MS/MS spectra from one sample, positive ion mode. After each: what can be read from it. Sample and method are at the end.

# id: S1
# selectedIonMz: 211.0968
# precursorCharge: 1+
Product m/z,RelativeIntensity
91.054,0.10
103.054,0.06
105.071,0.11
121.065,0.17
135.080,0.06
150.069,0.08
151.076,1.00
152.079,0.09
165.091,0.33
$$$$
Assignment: Level 3: related to the [M+H]+ ion of 46-dimethylcurvulinic acid, CC(=O)c1c(O)c(C)c(O)c(C)c1CC(=O)O, with -CO (-27.9949 Da). Ion C11H15O4+, neutral C11H14O4. The scaffold is a hypothesis. RT 4.6 min.
Annotated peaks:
  m/z 91.054 C7H7+
  m/z 103.054 C8H7+
  m/z 105.071 C8H9+
  m/z 121.065 C8H9O+ (C3H6O3 lost)
  m/z 135.080 C9H11O+ (C2H4O3 lost)
  m/z 151.076 C9H11O2+ (C2H4O2 lost)
  m/z 165.091 C10H13O2+ (CH2O2 lost)

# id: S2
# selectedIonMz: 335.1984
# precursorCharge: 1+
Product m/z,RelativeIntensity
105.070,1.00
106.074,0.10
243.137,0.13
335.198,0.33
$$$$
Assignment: C19H23N6+; most likely C19H22N6 as [M+H]+. No structure assigned. (p = 0.98). RT 5.4 min.
Candidates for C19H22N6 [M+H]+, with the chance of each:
  2-N,4-N-bis(2-phenylethyl)-1,3,5-triazine-2,4,6-triamine, Nc1nc(NCCc2ccccc2)nc(NCCc2ccccc2)n1, p=5%
  Cc1ccccc1CNc1nc(N)nc(NCc2ccccc2C)n1 (in silico), p=5%
  Cc1ccc(CNc2nc(N)nc(NCc3ccc(C)cc3)n2)cc1 (in silico), p=3%
  something else, p=87%
Annotated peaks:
  m/z 105.070 C8H9+
  m/z 335.198 precursor

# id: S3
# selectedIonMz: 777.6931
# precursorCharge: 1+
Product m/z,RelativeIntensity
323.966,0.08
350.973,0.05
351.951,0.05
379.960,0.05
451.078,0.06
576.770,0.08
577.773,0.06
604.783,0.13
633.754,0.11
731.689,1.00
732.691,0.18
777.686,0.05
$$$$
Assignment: Ion formula C47H94NaO6+; adduct and structure open. Class: Carboxylic acids and derivatives. (p = 0.92). RT 5.2 min.
Annotated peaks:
  m/z 731.689 C46H92NaO4+ (CH2O2 lost)

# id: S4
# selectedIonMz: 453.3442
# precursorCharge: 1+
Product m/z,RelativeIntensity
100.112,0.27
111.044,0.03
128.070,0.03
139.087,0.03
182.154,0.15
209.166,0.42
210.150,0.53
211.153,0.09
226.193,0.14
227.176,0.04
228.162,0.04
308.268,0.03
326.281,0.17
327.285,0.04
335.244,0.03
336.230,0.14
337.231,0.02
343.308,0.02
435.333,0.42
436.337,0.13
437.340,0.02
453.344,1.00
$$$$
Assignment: Ion formula C24H45N4O4+; adduct and structure open. Class: Lactams. (p = 1.00). RT 3.9 min.
Annotated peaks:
  m/z 100.112 C6H14N+
  m/z 111.044 C6H7O2+
  m/z 128.070 C6H10NO2+
  m/z 139.087 C7H11N2O+
  m/z 182.154 C11H20NO+
  m/z 209.166 C12H21N2O+
  m/z 210.150 C12H20NO2+
  m/z 227.176 C12H23N2O2+
  m/z 326.281 C18H36N3O2+
  m/z 335.244 C18H31N4O2+
  m/z 343.308 C18H39N4O2+
  m/z 435.333 C24H43N4O3+ (H2O lost)
  m/z 453.344 precursor

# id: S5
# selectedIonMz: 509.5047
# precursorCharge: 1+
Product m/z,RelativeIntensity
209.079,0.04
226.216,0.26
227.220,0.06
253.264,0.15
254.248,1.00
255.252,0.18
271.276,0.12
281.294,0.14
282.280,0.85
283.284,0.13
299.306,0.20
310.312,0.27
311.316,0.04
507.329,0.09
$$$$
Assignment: C32H65N2O2+; most likely C32H64N2O2 as [M+H]+. No structure assigned. Class: Fatty Acyls. (p = 0.94). RT 11.1 min.
Candidates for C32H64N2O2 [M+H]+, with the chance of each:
  N-[2-(tetradecanoylamino)ethyl]hexadecanamide, CCCCCCCCCCCCCCCC(=O)NCCNC(=O)CCCCCCCCCCCCC, p=50%
  something else, p=50%
Annotated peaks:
  m/z 226.216 C14H28NO+
  m/z 253.264 C16H33N2+
  m/z 254.248 C16H32NO+
  m/z 282.280 C18H36NO+
  m/z 299.306 C18H39N2O+
  m/z 310.312 C20H40NO+

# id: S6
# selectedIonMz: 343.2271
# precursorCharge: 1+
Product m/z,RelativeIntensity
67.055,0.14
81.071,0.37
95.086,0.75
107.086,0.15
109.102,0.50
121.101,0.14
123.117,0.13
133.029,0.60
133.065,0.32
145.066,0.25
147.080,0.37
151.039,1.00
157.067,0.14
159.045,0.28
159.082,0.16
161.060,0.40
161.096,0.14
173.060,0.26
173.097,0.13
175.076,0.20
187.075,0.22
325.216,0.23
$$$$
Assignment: Level 3: C22H30O3 | [M+H]+ | 2-Hydroxy-6-[(8Z,11Z)-8,11,14-pentadecatrien-1-yl]benzoic acid or isomer | C=CCC=CCC=CCCCCCCCc1cccc(O)c1C(=O)O Chain isomers are possible. (Benzenoids > Benzene and substituted derivatives). RT 6.9 min.
Annotated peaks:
  m/z 95.086 C7H11+
  m/z 107.086 C8H11+
  m/z 109.102 C8H13+
  m/z 121.101 C9H13+
  m/z 123.117 C9H15+
  m/z 133.029 C8H5O2+
  m/z 133.065 C9H9O+
  m/z 147.080 C10H11O+
  m/z 151.039 C8H7O3+
  m/z 159.045 C10H7O2+
  m/z 161.060 C10H9O2+
  m/z 161.096 C11H13O+
  m/z 173.060 C11H9O2+
  m/z 175.076 C11H11O2+
  m/z 187.075 C12H11O2+
  m/z 325.216 C22H29O2+ (H2O lost)

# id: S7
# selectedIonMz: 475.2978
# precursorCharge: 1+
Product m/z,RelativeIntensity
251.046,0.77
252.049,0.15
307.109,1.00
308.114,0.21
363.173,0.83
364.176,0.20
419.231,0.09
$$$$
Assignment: C28H44O4P+; most likely C28H43O4P as [M+H]+. No structure assigned. Class: Organic phosphoric acids and derivatives. (p = 0.90). RT 8.4 min.
Candidates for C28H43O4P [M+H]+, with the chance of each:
  bis(2,4-ditert-butylphenyl) hydrogen phosphate, CC(C)(C)c1ccc(OP(=O)(O)Oc2ccc(C(C)(C)C)cc2C(C)(C)C)c(C(C)(C)C)c1, p=30%
  bis(2,6-ditert-butylphenyl) hydrogen phosphate, CC(C)(C)c1cccc(C(C)(C)C)c1OP(=O)(O)Oc1c(C(C)(C)C)cccc1C(C)(C)C, p=7%
  CC(C)(C)CC(C)(C)c1ccc(OP(=O)(O)Oc2ccc(C(C)(C)CC(C)(C)C)cc2)cc1, p=4%
  bis(3,5-ditert-butylphenyl) hydrogen phosphate, CC(C)(C)c1cc(OP(=O)(O)Oc2cc(C(C)(C)C)cc(C(C)(C)C)c2)cc(C(C)(C)C)c1, p=3%
  something else, p=56%
Annotated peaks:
  m/z 251.046 C12H12O4P+
  m/z 307.109 C16H20O4P+
  m/z 363.173 C20H28O4P+

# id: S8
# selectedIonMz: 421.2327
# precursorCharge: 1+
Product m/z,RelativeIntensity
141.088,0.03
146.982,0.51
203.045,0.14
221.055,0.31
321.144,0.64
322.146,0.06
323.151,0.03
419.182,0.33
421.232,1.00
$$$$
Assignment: C18H39NaO7P+; most likely C18H39O7P as [M+Na]+. No structure assigned. Class: Organic phosphoric acids and derivatives. (p = 0.98). RT 7.3 min.
Candidates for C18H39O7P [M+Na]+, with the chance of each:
  Tri(butoxyethyl)phosphate, CCCCOCCOP(=O)(OCCOCCCC)OCCOCCCC, p=17%
  something else, p=83%
Annotated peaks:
  m/z 141.088 C6H14NaO2+
  m/z 146.982 C2H5NaO4P+
  m/z 203.045 C6H13NaO4P+
  m/z 221.055 C6H15NaO5P+
  m/z 321.144 C12H27NaO6P+
  m/z 421.232 precursor

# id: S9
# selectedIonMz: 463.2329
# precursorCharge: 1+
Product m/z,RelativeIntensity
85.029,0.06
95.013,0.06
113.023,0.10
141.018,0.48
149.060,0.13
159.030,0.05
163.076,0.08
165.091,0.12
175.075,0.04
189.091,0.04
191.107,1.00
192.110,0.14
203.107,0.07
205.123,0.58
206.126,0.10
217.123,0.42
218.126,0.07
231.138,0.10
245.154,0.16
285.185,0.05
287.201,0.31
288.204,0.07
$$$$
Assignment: Ion formula C25H35O8+; adduct and structure open. (p = 0.98). RT 6.0 min.
Annotated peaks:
  m/z 85.029 C4H5O2+
  m/z 95.013 C5H3O2+
  m/z 113.023 C5H5O3+
  m/z 141.018 C6H5O4+
  m/z 149.060 C9H9O2+
  m/z 159.030 C6H7O5+
  m/z 163.076 C10H11O2+
  m/z 165.091 C10H13O2+
  m/z 175.075 C11H11O2+
  m/z 189.091 C12H13O2+
  m/z 191.107 C12H15O2+
  m/z 203.107 C13H15O2+
  m/z 205.123 C13H17O2+
  m/z 217.123 C14H17O2+
  m/z 231.138 C15H19O2+
  m/z 245.154 C16H21O2+
  m/z 285.185 C19H25O2+
  m/z 287.201 C19H27O2+

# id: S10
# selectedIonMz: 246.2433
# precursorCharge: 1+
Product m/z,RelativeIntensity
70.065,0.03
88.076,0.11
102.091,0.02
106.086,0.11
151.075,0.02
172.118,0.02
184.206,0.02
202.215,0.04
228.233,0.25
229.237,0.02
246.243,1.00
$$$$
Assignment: Ion formula C14H32NO2+; adduct and structure open. Class: Fatty Acyls. (p = 1.00). RT 5.0 min.
Annotated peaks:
  m/z 184.206 C12H26N+ (C2H6O2 lost)
  m/z 228.233 C14H30NO+ (H2O lost)
  m/z 246.243 precursor

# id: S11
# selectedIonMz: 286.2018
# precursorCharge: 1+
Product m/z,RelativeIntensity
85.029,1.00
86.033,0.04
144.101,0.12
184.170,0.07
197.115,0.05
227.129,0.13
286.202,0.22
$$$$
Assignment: [M+H]+ of CAR 8:1, C15H27NO4 (rule-based lipid annotation). Double-bond position and branching are not determined. RT 4.2 min.
Annotated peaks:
  m/z 85.029 C4H5O2+
  m/z 184.170 C11H22NO+
  m/z 227.129 C12H19O4+ (C3H9N lost)
  m/z 286.202 precursor

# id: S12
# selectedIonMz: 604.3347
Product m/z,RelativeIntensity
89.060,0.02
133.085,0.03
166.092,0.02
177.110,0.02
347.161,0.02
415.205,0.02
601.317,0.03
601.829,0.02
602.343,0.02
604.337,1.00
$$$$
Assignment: Unknown. RT 4.6 min.

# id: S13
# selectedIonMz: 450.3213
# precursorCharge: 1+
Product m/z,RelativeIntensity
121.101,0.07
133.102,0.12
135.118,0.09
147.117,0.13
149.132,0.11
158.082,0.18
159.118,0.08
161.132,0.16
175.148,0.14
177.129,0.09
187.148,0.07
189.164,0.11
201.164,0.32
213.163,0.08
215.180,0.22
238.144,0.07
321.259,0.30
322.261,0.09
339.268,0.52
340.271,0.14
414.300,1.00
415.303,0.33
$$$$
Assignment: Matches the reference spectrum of Glycoursodeoxycholic acid. Formula C26H43NO5, ion [M+H]+, structure CC(CCC(=O)NCC(=O)O)C1CCC2C3C(O)CC4CC(O)CCC4(C)C3CCC12C. The isomer glycodeoxycholic acid (CC(CCC(=O)NCC(=O)O)C1CCC2C3CCC4CC(O)CCC4(C)C3CC(O)C12C) fits about as well. Compound class: Steroids and steroid derivatives. RT 5.8 min.
Annotated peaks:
  m/z 121.101 C9H13+
  m/z 133.102 C10H13+
  m/z 135.118 C10H15+
  m/z 147.117 C11H15+
  m/z 149.132 C11H17+
  m/z 158.082 C7H12NO3+
  m/z 159.118 C12H15+
  m/z 161.132 C12H17+
  m/z 175.148 C13H19+
  m/z 187.148 C14H19+
  m/z 189.164 C14H21+
  m/z 201.164 C15H21+
  m/z 213.163 C16H21+
  m/z 215.180 C16H23+
  m/z 238.144 C13H20NO3+
  m/z 321.259 C24H33+
  m/z 339.268 C24H35O+
  m/z 414.300 C26H40NO3+ (2 H2O lost)

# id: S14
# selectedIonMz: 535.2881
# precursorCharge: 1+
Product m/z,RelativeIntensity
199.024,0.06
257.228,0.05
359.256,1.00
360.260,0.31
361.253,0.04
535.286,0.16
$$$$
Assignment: C27H44NaO9+; most likely C27H44O9 as [M+Na]+. No structure assigned. Class: Steroids and steroid derivatives. (p = 0.98). RT 5.2 min.
Candidates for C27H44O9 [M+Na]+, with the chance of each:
  Pregnanetriol 3a-O-b-glucuronide, CC(O)C1(O)CCC2C3CCC4CC(OC5OC(C(=O)O)C(O)C(O)C5O)CCC4(C)C3CCC21C, p=9%
  CC(O)C1CCC2C3CC(O)C4CC(OC5OC(C(=O)O)C(O)C(O)C5O)CCC4(C)C3CCC12C, p=4%
  something else, p=87%
Annotated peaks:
  m/z 199.024 C8H7O6+
  m/z 257.228 C19H29+
  m/z 359.256 C21H36NaO3+
  m/z 361.253 C26H33O+
  m/z 535.286 precursor

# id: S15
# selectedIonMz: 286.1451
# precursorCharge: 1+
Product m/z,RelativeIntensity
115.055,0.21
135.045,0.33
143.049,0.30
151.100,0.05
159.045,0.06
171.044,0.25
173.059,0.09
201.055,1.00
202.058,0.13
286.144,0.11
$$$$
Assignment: C17H19NO3, seen as [M+H]+. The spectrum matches Piperine, O=C(C=CC=Cc1ccc2c(c1)OCO2)N1CCCCC1 (MSI level 2). Stereochemistry is not determined. Compound class: Alkaloids and derivatives. RT 6.0 min.
Annotated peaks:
  m/z 115.055 C9H7+
  m/z 135.045 C8H7O2+
  m/z 143.049 C10H7O+
  m/z 159.045 C10H7O2+
  m/z 171.044 C11H7O2+
  m/z 201.055 C12H9O3+ (*C(=O)C=CC=Cc1ccc2c(c1)OCO2)
  m/z 286.144 precursor

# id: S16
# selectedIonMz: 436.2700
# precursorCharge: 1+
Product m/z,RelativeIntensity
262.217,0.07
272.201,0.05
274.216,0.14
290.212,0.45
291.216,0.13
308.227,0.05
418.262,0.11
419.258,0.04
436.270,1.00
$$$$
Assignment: Ion formula C24H38NO6+; adduct and structure open. (p = 0.99). RT 4.8 min.
Annotated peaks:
  m/z 262.217 C17H28NO+
  m/z 272.201 C18H26NO+
  m/z 290.212 C18H28NO2+
  m/z 436.270 precursor

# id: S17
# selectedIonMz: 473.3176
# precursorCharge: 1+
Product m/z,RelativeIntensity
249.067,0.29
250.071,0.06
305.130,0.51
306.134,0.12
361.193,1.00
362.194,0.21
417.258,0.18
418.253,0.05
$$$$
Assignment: C29H46O3P+; most likely C29H45O3P as [M+H]+. No structure assigned. Class: Benzene and substituted derivatives. (p = 0.94). RT 9.8 min.
Candidates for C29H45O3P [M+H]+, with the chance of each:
  CC(C)(C)c1ccc(OP(C)(=O)Oc2ccc(C(C)(C)C)cc2C(C)(C)C)c(C(C)(C)C)c1, p=25%
  bis(2,4-ditert-butylphenyl) methyl phosphite, COP(Oc1ccc(C(C)(C)C)cc1C(C)(C)C)Oc1ccc(C(C)(C)C)cc1C(C)(C)C, p=14%
  Cc1cc(C(C)(C)C)c(OP(O)Oc2ccc(C(C)(C)C)cc2C(C)(C)C)c(C(C)(C)C)c1, p=11%
  something else, p=50%
Annotated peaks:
  m/z 249.067 C13H14O3P+
  m/z 305.130 C17H22O3P+
  m/z 361.193 C21H30O3P+

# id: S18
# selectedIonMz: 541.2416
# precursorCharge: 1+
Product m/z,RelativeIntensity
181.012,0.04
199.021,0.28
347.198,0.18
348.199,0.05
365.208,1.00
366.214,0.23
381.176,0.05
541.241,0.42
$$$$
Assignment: C28H38NaO9+; most likely C28H38O9 as [M+Na]+. No structure assigned. (p = 0.97). RT 6.9 min.
Annotated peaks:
  m/z 181.012 C6H6NaO5+
  m/z 199.021 C6H8NaO6+
  m/z 347.198 C22H28NaO2+
  m/z 365.208 C22H30NaO3+
  m/z 541.241 precursor

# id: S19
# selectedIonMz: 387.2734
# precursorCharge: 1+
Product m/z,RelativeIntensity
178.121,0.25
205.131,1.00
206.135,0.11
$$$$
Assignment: Ion formula C20H36N4NaO2+; adduct and structure open. (p = 0.98). RT 4.1 min.
Annotated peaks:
  m/z 178.121 C9H17NNaO+
  m/z 205.131 C10H18N2NaO+

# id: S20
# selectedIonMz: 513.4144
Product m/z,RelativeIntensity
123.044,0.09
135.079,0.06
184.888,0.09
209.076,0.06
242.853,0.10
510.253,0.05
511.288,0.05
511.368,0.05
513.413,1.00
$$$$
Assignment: No confident match or formula. RT 9.9 min.

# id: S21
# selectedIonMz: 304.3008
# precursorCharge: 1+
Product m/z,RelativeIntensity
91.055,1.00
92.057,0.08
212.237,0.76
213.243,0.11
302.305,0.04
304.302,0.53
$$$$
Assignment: [M]+ of C21H38N: Benzododecinium, CCCCCCCCCCCC[N+](C)(C)Cc1ccccc1, or an isomer much like it. Class: Benzene and substituted derivatives. (p = 0.96). RT 6.9 min.
Candidates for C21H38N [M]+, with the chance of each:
  Benzododecinium, CCCCCCCCCCCC[N+](C)(C)Cc1ccccc1, p=96%
  something else, p=4%
Annotated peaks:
  m/z 91.055 C7H7+
  m/z 212.237 C14H30N+ (C7H8 lost)
  m/z 304.302 precursor

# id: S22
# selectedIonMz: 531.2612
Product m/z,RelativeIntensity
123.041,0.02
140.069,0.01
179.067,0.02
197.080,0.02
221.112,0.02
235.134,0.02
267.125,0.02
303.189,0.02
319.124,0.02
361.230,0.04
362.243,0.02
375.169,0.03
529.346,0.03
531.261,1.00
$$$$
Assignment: No confident match or formula. RT 8.2 min.

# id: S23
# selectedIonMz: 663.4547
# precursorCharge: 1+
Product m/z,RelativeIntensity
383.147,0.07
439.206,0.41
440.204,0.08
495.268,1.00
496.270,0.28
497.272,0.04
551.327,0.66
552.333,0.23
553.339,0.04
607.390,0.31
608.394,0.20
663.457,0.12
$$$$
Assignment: Neutral formula C42H63O4P ([M+H]+); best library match Tris(2,4-di-tert-butylphenyl)phosphate, SMILES CC(C)(C)c1ccc(OP(=O)(Oc2ccc(C(C)(C)C)cc2C(C)(C)C)Oc2ccc(C(C)(C)C)cc2C(C)(C)C)c(C(C)(C)C)c1. Isomers are not excluded. Class: Organic acids and derivatives / Organic phosphoric acids and derivatives. RT 11.9 min.
Annotated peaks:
  m/z 495.268 C30H40O4P+
  m/z 663.457 precursor

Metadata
Sample origin: Homo sapiens
Acquired on: maXis
Preparation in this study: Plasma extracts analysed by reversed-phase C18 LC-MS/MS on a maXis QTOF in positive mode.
Material: blood plasma
Method: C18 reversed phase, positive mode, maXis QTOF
Study: ONR - Human-Plasma - QTOF
MassIVE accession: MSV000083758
